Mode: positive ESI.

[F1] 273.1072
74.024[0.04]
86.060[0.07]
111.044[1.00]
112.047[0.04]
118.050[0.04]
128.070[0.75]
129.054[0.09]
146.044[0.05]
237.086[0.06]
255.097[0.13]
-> Ion C11H17N2O6+, likely [M+H]+ of C11H16N2O6; structure open. Class: Carboxylic acids and derivatives. RT = 2.0 min.
Peaks: 74.024 C2H4NO2+; 86.060 C4H8NO+; 111.044 C6H7O2+; 118.050 C4H8NO3+; 128.070 C6H10NO2+; 129.054 C6H9O3+; 146.044 C5H8NO4+; 237.086 C11H13N2O4+ loss of 2 H2O; 255.097 C11H15N2O5+ loss of H2O

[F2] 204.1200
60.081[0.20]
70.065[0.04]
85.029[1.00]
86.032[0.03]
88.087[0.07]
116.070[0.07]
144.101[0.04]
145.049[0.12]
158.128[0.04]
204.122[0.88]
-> Composition C9H18NO4+; not identified further. RT = 1.3 min.
Peaks: 60.081 C3H10N+; 70.065 C4H8N+; 85.029 C4H5O2+; 116.070 C5H10NO2+ loss of C4H8O2; 145.049 C6H9O4+ loss of C3H9N; 204.122 C9H18NO4+ (precursor)

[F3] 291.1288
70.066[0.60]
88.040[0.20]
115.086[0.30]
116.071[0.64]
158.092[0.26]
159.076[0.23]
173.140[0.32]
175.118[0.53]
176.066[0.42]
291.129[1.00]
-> Best structure, with high confidence: Argininosuccinic acid, N=C(NCCCC(N)C(=O)O)NC(CC(=O)O)C(=O)O (C10H18N4O6, [M+H]+). Class: Carboxylic acids and derivatives. RT = 1.4 min.
Peaks: 70.066 C4H8N+; 88.040 C3H6NO2+; 115.086 C5H11N2O+; 116.071 C5H10NO2+; 158.092 C6H12N3O2+; 159.076 C6H11N2O3+; 173.140 C7H17N4O+; 175.118 C6H15N4O2+; 176.066 C5H10N3O4+; 291.129 C10H19N4O6+ (precursor)
Candidates for C10H18N4O6 [M+H]+, with the chance of each: Argininosuccinic acid, N=C(NCCCC(N)C(=O)O)NC(CC(=O)O)C(=O)O, p=94%; not listed, p=6%

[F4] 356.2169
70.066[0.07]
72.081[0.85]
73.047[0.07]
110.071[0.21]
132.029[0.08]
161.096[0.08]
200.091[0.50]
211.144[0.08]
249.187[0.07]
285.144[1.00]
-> Composition C17H30N3O5+; not identified further. Another ion of the same compound would help confirm this. RT = 1.4 min.
Peaks: 70.066 C4H8N+; 72.081 C4H10N+; 110.071 C5H8N3+; 132.029 C4H6NO4+; 161.096 C11H13O+; 200.091 C9H14NO4+; 211.144 C11H19N2O2+; 285.144 C13H21N2O5+ loss of C4H9N

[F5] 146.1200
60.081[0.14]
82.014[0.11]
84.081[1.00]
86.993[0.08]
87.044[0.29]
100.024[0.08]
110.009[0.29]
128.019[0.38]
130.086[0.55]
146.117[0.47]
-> Composition C7H16NO2+; not identified further. RT = 1.3 min.
Peaks: 60.081 C3H10N+ loss of C4H6O2; 84.081 C5H10N+ loss of C2H6O2; 87.044 C4H7O2+ loss of C3H9N; 130.086 C6H12NO2+ loss of CH4; 146.117 C7H16NO2+ (precursor)

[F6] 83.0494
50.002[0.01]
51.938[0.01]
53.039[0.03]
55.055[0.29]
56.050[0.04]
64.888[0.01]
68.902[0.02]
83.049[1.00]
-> Composition C5H7O+; not identified further. RT = 2.0 min.
Peaks: 53.039 C4H5+ loss of CH2O; 55.055 C4H7+ loss of CO; 83.049 C5H7O+ (precursor)

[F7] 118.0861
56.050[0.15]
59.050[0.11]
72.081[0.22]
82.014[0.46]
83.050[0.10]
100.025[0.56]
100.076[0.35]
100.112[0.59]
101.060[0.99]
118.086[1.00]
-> Composition C5H12NO2+; not identified further. RT = 1.4 min.
Peaks: 56.050 C3H6N+ loss of C2H6O2; 59.050 C3H7O+ loss of C2H5NO; 72.081 C4H10N+ loss of CH2O2; 83.050 C5H7O+ loss of H2O + NH3; 100.076 C5H10NO+ loss of H2O; 101.060 C5H9O2+ loss of NH3; 118.086 C5H12NO2+ (precursor)

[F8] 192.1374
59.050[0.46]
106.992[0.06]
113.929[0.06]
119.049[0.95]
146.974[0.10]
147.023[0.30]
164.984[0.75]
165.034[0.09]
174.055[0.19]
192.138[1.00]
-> Composition C12H18NO+; not identified further. Class: Benzene and substituted derivatives. RT = 0.5 min.
Peaks: 59.050 C3H7O+; 119.049 C8H7O+ loss of C4H11N; 192.138 C12H18NO+ (precursor)

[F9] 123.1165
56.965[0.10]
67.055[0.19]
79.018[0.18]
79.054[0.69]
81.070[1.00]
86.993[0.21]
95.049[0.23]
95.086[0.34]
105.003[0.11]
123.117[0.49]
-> Composition C9H15+; not identified further. Possibly formed in the source. RT = 1.0 min.
Peaks: 67.055 C5H7+ loss of C4H8; 79.054 C6H7+ loss of C3H8; 81.070 C6H9+ loss of C3H6; 95.086 C7H11+ loss of C2H4; 123.117 C9H15+ (precursor)

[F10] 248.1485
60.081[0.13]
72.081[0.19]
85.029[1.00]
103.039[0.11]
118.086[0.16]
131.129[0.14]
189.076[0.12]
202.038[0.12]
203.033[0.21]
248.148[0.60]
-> Level 3: CAR 4:0;O | C11H21NO5 | [M+H]+. RT = 1.4 min.
Peaks: 60.081 C3H10N+; 72.081 C4H10N+; 85.029 C4H5O2+; 103.039 C4H7O3+; 118.086 C5H12NO2+; 189.076 C8H13O5+ loss of C3H9N; 248.148 C11H22NO5+ (precursor)

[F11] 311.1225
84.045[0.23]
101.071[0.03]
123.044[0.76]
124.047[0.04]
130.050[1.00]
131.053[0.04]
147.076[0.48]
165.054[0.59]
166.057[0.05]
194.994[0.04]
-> Ion C14H19N2O6+, likely [M+H]+ of C14H18N2O6; structure open. Class: Phenylpropanoic acids. RT = 2.0 min.
Peaks: 84.045 C4H6NO+; 123.044 C7H7O2+; 130.050 C5H8NO3+; 147.076 C5H11N2O3+; 165.054 C9H9O3+
Candidates for C14H18N2O6 [M+H]+, with the chance of each: NC(CCC(=O)NC(CC(=O)O)c1ccc(O)cc1)C(=O)O (in silico), p=14%; not listed, p=86%

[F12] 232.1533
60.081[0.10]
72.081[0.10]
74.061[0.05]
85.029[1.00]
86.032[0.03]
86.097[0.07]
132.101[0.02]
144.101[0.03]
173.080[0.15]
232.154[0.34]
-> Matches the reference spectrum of CAR 4:0: C11H21NO4, ion [M+H]+. Compound class: acylcarnitine. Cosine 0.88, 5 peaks. RT = 1.6 min.
Peaks: 60.081 C3H10N+; 85.029 C4H5O2+; 144.101 C7H14NO2+ loss of C4H8O2; 173.080 C8H13O4+ loss of C3H9N; 232.154 C11H22NO4+ (precursor)

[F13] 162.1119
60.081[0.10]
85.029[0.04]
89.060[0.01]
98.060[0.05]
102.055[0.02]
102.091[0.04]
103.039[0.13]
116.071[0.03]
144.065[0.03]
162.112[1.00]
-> Composition C7H16NO3+; not identified further. RT = 1.6 min.
Peaks: 60.081 C3H10N+; 85.029 C4H5O2+ loss of C3H11NO; 89.060 C4H9O2+ loss of C3H7NO; 98.060 C5H8NO+ loss of C2H8O2; 102.055 C4H8NO2+ loss of C3H8O; 102.091 C5H12NO+ loss of C2H4O2; 103.039 C4H7O3+ loss of C3H9N; 116.071 C5H10NO2+ loss of C2H6O; 162.112 C7H16NO3+ (precursor)

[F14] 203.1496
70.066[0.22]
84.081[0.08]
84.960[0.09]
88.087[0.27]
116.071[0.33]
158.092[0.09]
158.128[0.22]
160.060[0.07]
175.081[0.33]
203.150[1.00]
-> Ion C8H19N4O2+, likely [M+H]+ of C8H18N4O2; structure open. RT = 1.2 min.
Peaks: 70.066 C4H8N+; 84.081 C5H10N+; 88.087 C3H10N3+; 116.071 C5H10NO2+ loss of C3H9N3; 158.092 C6H12N3O2+ loss of C2H7N; 158.128 C7H16N3O+ loss of CH3NO; 203.150 C8H19N4O2+ (precursor)
Candidates for C8H18N4O2 [M+H]+, with the chance of each: Symmetric dimethylarginine, CN=C(NC)NCCCC(N)C(=O)O, p=15%; not listed, p=85%

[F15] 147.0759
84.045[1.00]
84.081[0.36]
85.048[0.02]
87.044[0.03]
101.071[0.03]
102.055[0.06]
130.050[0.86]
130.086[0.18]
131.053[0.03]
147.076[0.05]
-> Neutral formula C5H10N2O3 ([M+H]+); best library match Glutamine, SMILES N=C(O)CCC(N)C(=O)O. Class: Organic acids and derivatives > Carboxylic acids and derivatives. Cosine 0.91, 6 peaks. RT = 1.4 min.
Peaks: 84.045 C4H6NO+ loss of CH5NO2; 101.071 C4H9N2O+ loss of CH2O2; 102.055 C4H8NO2+ loss of CH3NO; 130.050 C5H8NO3+ loss of NH3; 147.076 C5H11N2O3+ (precursor)

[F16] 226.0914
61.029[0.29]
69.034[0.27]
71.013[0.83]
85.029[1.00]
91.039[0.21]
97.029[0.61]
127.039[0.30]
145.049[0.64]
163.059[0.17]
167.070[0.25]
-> Ion C7H16NO7+, likely [M+NH4]+ of C7H12O7; structure open. RT = 2.0 min.
Peaks: 61.029 C2H5O2+; 69.034 C4H5O+; 71.013 C3H3O2+; 85.029 C4H5O2+; 91.039 C3H7O3+; 97.029 C5H5O2+; 127.039 C6H7O3+ loss of CH9NO4; 145.049 C6H9O4+ loss of CH7NO3; 163.059 C6H11O5+ loss of CH5NO2
Candidates for C7H12O7 [M+NH4]+, with the chance of each: O=COC1OC(C(O)CO)C(O)C1O, p=7%; [3,4,5-trihydroxy-6-(hydroxymethyl)oxan-2-yl] formate, O=COC1OC(CO)C(O)C(O)C1O (in silico), p=5%; (3,4,5-trihydroxy-6-methoxyoxan-2-yl) formate, COC1OC(OC=O)C(O)C(O)C1O, p=4%; not listed, p=84%

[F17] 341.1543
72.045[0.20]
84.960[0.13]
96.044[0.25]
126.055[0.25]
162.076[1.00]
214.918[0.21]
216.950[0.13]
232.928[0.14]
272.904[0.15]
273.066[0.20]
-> Ion C12H25N2O9+, likely [M+H]+ of C12H24N2O9; structure open. RT = 1.1 min.
Peaks: 72.045 C3H6NO+; 96.044 C5H6NO+; 126.055 C6H8NO2+; 162.076 C6H12NO4+
Candidates for C12H24N2O9 [M+H]+, with the chance of each: Glycan Chitobiose, NC1C(OC2C(CO)OC(O)C(N)C2O)OC(CO)C(O)C1O, p=13%; lactosediamine, NC(C=O)C(O)C(OC1OC(CO)C(O)C(O)C1N)C(O)CO, p=11%; beta-GlcpN-(1->3)-GlcpN, NC1C(OC2C(N)C(O)OC(CO)C2O)OC(CO)C(O)C1O, p=8%; not listed, p=68%

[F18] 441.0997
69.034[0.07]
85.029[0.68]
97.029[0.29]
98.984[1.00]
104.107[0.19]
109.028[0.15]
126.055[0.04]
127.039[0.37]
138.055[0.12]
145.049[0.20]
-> Ion C12H26O15P+, likely [M+H]+ of C12H25O15P; structure open. RT = 2.1 min.
Peaks: 69.034 C4H5O+; 85.029 C4H5O2+; 97.029 C5H5O2+; 98.984 H4O4P+; 109.028 C6H5O2+; 127.039 C6H7O3+; 145.049 C6H9O4+

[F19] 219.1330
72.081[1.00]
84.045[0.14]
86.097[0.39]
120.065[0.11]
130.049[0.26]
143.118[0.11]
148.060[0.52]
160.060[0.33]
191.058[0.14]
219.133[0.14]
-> Composition C9H19N2O4+; not identified further. Class: Carboxylic acids and derivatives. RT = 1.4 min.
Peaks: 72.081 C4H10N+; 84.045 C4H6NO+; 86.097 C5H12N+; 120.065 C4H10NO3+ loss of C5H9NO; 130.049 C5H8NO3+ loss of C4H11NO; 143.118 C7H15N2O+ loss of C2H4O3; 148.060 C5H10NO4+ loss of C4H9N; 160.060 C6H10NO4+ loss of C3H9N; 219.133 C9H19N2O4+ (precursor)

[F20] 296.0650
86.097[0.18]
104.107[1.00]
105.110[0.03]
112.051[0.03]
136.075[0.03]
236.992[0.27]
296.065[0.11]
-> Best structure, with high confidence: Glycero-3-phosphocholine, C[N+](C)(C)CCOP(=O)([O-])OCC(O)CO (C8H20NO6P, [M+K]+). Class: Glycerophospholipids. RT = 1.4 min.
Peaks: 86.097 C5H12N+; 104.107 C5H14NO+ choline; 236.992 C5H11KO6P+ loss of C3H9N; 296.065 C8H20KNO6P+ (precursor)
Candidates for C8H20NO6P [M+K]+, with the chance of each: Glycero-3-phosphocholine, C[N+](C)(C)CCOP(=O)([O-])OCC(O)CO, p=95%; not listed, p=5%

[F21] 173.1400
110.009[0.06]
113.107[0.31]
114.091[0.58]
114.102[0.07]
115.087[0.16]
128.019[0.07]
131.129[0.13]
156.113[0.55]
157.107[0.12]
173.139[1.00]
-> Composition C7H17N4O+; not identified further. Class: Carboxylic acids and derivatives. RT = 1.4 min.
Peaks: 113.107 C6H13N2+ loss of CH4N2O; 114.091 C6H12NO+ loss of CH5N3; 114.102 C5H12N3+ loss of C2H5NO; 115.087 C5H11N2O+ loss of C2H6N2; 131.129 C5H15N4+ loss of C2H2O; 156.113 C7H14N3O+ loss of NH3; 173.139 C7H17N4O+ (precursor)

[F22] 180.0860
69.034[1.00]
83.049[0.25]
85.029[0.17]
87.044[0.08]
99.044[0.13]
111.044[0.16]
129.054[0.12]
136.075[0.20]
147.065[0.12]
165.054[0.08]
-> Composition C6H14NO5+; not identified further. RT = 1.9 min.
Peaks: 69.034 C4H5O+; 83.049 C5H7O+ loss of CH7NO4; 85.029 C4H5O2+ loss of C2H9NO3; 87.044 C4H7O2+ loss of C2H7NO3; 99.044 C5H7O2+ loss of CH7NO3

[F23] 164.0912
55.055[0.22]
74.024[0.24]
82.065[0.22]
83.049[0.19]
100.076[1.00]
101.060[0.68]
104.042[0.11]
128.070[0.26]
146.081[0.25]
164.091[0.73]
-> Composition C6H14NO4+; not identified further. Class: Carboxylic acids and derivatives. RT = 1.4 min.
Peaks: 55.055 C4H7+; 74.024 C2H4NO2+ loss of C4H10O2; 82.065 C5H8N+ loss of CH6O4; 83.049 C5H7O+ loss of CH7NO3; 100.076 C5H10NO+ loss of CH2O2 + H2O; 101.060 C5H9O2+ loss of CH5NO2; 128.070 C6H10NO2+ loss of 2 H2O; 146.081 C6H12NO3+ loss of H2O; 164.091 C6H14NO4+ (precursor)

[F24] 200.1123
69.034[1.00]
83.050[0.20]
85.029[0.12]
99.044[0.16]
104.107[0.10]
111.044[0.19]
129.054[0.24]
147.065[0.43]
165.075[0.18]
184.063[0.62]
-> Composition C6H18NO6+; not identified further. Class: Organooxygen compounds. RT = 1.7 min.
Peaks: 69.034 C4H5O+; 83.050 C5H7O+; 85.029 C4H5O2+; 99.044 C5H7O2+; 111.044 C6H7O2+ loss of H11NO4; 129.054 C6H9O3+ loss of H9NO3; 147.065 C6H11O4+ loss of 2 H2O + NH3; 165.075 C6H13O5+ loss of H2O + NH3

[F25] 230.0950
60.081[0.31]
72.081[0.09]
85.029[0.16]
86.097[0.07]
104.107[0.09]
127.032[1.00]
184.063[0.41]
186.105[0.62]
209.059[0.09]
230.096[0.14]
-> Composition C9H16N3O2S+; not identified further. Class: Carboxylic acids and derivatives. RT = 1.9 min.
Peaks: 60.081 C3H10N+; 72.081 C4H10N+; 85.029 C4H5O2+; 86.097 C5H12N+; 104.107 C5H14NO+; 127.032 C5H7N2S+; 186.105 C8H16N3S+ loss of CO2; 230.096 C9H16N3O2S+ (precursor)

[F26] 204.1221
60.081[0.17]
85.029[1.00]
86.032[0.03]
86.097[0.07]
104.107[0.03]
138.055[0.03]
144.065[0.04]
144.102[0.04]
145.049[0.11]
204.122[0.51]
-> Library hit: Acetylcarnitine; C9H18NO4; [M]+; CC(=O)OC(CC(=O)O)C[N+](C)(C)C. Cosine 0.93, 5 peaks. RT = 1.5 min.
Peaks: 60.081 C3H10N+ protonated trimethylamine; 85.029 C4H5O2+ acylcarnitine marker; 144.102 C7H14NO2+ loss of C2H4O2; 145.049 C6H9O4+ loss of C3H9N; 204.122 C9H18NO4+ (precursor)

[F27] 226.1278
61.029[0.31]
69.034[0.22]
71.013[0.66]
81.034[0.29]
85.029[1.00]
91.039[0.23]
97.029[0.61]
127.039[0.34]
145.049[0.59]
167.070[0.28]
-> Composition C8H20NO6+; not identified further. RT = 1.9 min.
Peaks: 61.029 C2H5O2+; 69.034 C4H5O+; 71.013 C3H3O2+; 81.034 C5H5O+; 85.029 C4H5O2+; 91.039 C3H7O3+; 97.029 C5H5O2+; 127.039 C6H7O3+ loss of C2H13NO3; 145.049 C6H9O4+ loss of C2H11NO2

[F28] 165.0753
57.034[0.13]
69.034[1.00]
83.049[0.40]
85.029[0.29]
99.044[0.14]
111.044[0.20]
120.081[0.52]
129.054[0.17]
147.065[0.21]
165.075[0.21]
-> Unassigned. RT = 1.8 min

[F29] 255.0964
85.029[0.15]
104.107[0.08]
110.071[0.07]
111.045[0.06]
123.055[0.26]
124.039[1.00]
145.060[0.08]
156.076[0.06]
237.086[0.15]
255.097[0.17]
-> Tentative composition C11H15N2O5+. RT = 1.7 min.
Peaks: 85.029 C4H5O2+; 111.045 C6H7O2+; 123.055 C6H7N2O+; 124.039 C6H6NO2+; 145.060 C5H9N2O3+; 237.086 C11H13N2O4+ loss of H2O; 255.097 C11H15N2O5+ (precursor)

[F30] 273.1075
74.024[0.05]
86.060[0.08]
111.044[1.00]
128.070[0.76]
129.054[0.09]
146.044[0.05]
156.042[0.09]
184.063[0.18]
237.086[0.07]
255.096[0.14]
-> Ion C11H17N2O6+, likely [M+H]+ of C11H16N2O6; structure open. Class: Carboxylic acids and derivatives. RT = 1.6 min.
Peaks: 74.024 C2H4NO2+; 86.060 C4H8NO+; 111.044 C6H7O2+; 128.070 C6H10NO2+; 129.054 C6H9O3+; 146.044 C5H8NO4+; 184.063 C11H8N2O+•; 237.086 C11H13N2O4+ loss of 2 H2O; 255.096 C11H15N2O5+ loss of H2O

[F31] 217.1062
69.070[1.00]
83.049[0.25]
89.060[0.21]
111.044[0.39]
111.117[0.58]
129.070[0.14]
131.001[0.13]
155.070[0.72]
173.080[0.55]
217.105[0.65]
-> Unassigned. RT = 2.0 min

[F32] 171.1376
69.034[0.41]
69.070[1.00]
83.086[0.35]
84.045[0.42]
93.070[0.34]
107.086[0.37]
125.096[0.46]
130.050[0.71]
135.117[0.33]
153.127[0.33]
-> Ion C10H19O2+, likely [M+H]+ of C10H18O2; structure open. RT = 1.9 min.
Peaks: 69.034 C4H5O+; 69.070 C5H9+; 83.086 C6H11+ loss of C4H8O2; 93.070 C7H9+ loss of C3H10O2; 107.086 C8H11+ loss of C2H8O2; 125.096 C8H13O+ loss of C2H6O; 135.117 C10H15+ loss of 2 H2O; 153.127 C10H17O+ loss of H2O

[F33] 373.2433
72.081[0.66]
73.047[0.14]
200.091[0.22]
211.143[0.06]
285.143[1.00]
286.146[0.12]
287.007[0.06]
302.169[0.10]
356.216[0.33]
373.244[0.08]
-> Ion C17H33N4O5+, likely [M+H]+ of C17H32N4O5; structure open. Class: Carboxylic acids and derivatives. RT = 1.4 min.
Peaks: 72.081 C4H10N+; 200.091 C9H14NO4+; 211.143 C11H19N2O2+; 285.143 C13H21N2O5+ loss of C4H12N2; 356.216 C17H30N3O5+ loss of NH3; 373.244 C17H33N4O5+ (precursor)
Candidates for C17H32N4O5 [M+H]+, with the chance of each: Kojistatin A, CCC(C)C(NC(=O)C1OC1C(=O)O)C(=O)NCCCCNCCCN, p=19%; CC(C)CC(NC(=O)C1OC1C(=O)O)C(=O)N(CCCN)CCCCN, p=10%; CCC(C)C(NC(=O)C1OC1C(=O)O)C(=O)NCCCNCCCCN (in silico), p=6%; not listed, p=65%

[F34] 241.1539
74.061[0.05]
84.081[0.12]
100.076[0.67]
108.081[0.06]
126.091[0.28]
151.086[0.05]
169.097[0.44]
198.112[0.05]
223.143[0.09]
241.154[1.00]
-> Composition C12H21N2O3+; not identified further. RT = 1.5 min.
Peaks: 74.061 C3H8NO+; 84.081 C5H10N+; 100.076 C5H10NO+; 108.081 C7H10N+; 126.091 C7H12NO+; 151.086 C8H11N2O+ loss of C4H10O2; 169.097 C8H13N2O2+ loss of C4H8O; 198.112 C10H16NO3+ loss of C2H5N; 223.143 C12H19N2O2+ loss of H2O; 241.154 C12H21N2O3+ (precursor)

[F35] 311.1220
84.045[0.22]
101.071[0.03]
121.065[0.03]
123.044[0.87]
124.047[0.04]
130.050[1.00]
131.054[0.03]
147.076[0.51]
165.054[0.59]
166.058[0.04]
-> Ion C14H19N2O6+, likely [M+H]+ of C14H18N2O6; structure open. Class: Phenylpropanoic acids. RT = 1.6 min.
Peaks: 84.045 C4H6NO+; 123.044 C7H7O2+; 130.050 C5H8NO3+; 147.076 C5H11N2O3+; 165.054 C9H9O3+
Candidates for C14H18N2O6 [M+H]+, with the chance of each: NC(CCC(=O)NC(CC(=O)O)c1ccc(O)cc1)C(=O)O (in silico), p=14%; not listed, p=86%

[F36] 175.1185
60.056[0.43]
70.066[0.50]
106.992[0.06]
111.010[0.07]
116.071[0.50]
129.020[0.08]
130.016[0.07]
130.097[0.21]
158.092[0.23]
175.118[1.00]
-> [M+H]+, C6H14N4O2, N=C(N)NCCCC(N)C(=O)O, Arginine [level 2]. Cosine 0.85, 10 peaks. RT = 1.2 min.
Peaks: 70.066 C4H8N+; 116.071 C5H10NO2+ loss of CH5N3; 130.097 C5H12N3O+ loss of CH3NO; 158.092 C6H12N3O2+ loss of NH3; 175.118 C6H15N4O2+ (precursor)

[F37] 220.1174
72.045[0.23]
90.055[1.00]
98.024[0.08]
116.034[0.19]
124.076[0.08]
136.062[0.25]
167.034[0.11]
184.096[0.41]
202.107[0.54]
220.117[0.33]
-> Level 3: C9H17NO5 | [M+H]+ | pantothenic acid or isomer | C(C)(C)(CO)C(O)C(=O)NCCC(=O)O. Class: Organooxygen compounds. RT = 2.2 min.
Peaks: 72.045 C3H6NO+; 90.055 C3H8NO2+; 98.024 C4H4NO2+; 116.034 C4H6NO3+; 124.076 C7H10NO+ loss of C2H8O4; 184.096 C9H14NO3+ loss of 2 H2O; 202.107 C9H16NO4+ loss of H2O; 220.117 C9H18NO5+ (precursor)

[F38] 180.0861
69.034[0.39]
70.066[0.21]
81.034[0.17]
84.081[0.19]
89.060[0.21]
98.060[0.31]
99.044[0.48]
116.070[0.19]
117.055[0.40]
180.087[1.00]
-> Ion C6H14NO5+, likely [M+H]+ of C6H13NO5; structure open. RT = 1.4 min.
Peaks: 69.034 C4H5O+; 70.066 C4H8N+; 81.034 C5H5O+ loss of CH9NO4; 84.081 C5H10N+ loss of CH4O5; 89.060 C4H9O2+ loss of C2H5NO3; 98.060 C5H8NO+ loss of CH6O4; 99.044 C5H7O2+ loss of CH7NO3; 116.070 C5H10NO2+ loss of CH2O2 + H2O; 117.055 C5H9O3+ loss of CH5NO2; 180.087 C6H14NO5+ (precursor)

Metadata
Listed for the study as a whole: Bacteria, Fungi
Acquired on: Q Exactive Plus
Preparation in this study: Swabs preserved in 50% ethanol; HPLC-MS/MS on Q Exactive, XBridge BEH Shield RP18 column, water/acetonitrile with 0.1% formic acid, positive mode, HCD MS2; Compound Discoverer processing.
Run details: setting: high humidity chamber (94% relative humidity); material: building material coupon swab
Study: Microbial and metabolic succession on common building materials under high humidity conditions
Tags: metabolomics, built environment
